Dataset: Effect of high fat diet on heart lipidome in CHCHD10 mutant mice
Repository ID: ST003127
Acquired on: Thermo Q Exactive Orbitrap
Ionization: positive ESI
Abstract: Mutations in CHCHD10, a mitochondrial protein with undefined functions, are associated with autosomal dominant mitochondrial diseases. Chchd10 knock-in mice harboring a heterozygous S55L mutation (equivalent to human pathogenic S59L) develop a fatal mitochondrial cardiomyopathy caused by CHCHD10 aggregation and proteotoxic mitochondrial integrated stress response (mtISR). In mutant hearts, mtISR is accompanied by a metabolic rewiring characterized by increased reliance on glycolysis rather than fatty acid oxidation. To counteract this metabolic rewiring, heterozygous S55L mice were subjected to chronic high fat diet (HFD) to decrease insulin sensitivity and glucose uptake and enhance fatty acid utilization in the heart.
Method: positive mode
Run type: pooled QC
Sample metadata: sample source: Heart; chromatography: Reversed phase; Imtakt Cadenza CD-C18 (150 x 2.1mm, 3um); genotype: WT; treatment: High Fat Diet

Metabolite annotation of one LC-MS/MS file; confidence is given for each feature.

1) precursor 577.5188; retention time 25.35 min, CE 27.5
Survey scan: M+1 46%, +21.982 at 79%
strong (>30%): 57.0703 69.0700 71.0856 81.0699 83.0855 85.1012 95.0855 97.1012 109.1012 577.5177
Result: Ion formula C37H69O4+; adduct and structure open. Class: Glycerolipids.
Fragment ions: 577.5177 C37H69O4+ (precursor) | 109.1012 C8H13+ | 97.1012 C7H13+ | 95.0855 C7H11+ | 85.1012 C6H13+ | 83.0855 C6H11+ | 81.0699 C6H9+ | 71.0856 C5H11+ | 69.0700 C5H9+ | 57.0703 C4H9+

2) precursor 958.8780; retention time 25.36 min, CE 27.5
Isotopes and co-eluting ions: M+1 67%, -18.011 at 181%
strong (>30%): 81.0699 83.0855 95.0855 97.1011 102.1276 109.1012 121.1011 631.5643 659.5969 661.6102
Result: Ion formula C61H116NO6+; adduct and structure open.
Fragment ions: 661.6102 C43H81O4+ | 659.5969 C43H79O4+ | 631.5643 C41H75O4+ | 121.1011 C9H13+ | 109.1012 C8H13+ | 97.1011 C7H13+ | 95.0855 C7H11+ | 83.0855 C6H11+ | 81.0699 C6H9+

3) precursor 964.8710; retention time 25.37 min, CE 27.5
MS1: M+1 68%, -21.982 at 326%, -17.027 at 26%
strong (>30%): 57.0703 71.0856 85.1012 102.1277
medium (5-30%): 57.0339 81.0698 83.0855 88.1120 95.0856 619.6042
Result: Ion formula C63H114NO5+; adduct and structure open. Another ion of the same compound would help confirm this.
Fragment ions: 102.1277 C6H16N+ | 95.0856 C7H11+ | 88.1120 C5H14N+ | 85.1012 C6H13+ | 83.0855 C6H11+ | 81.0698 C6H9+ | 71.0856 C5H11+ | 57.0703 C4H9+ | 57.0339 C3H5O+
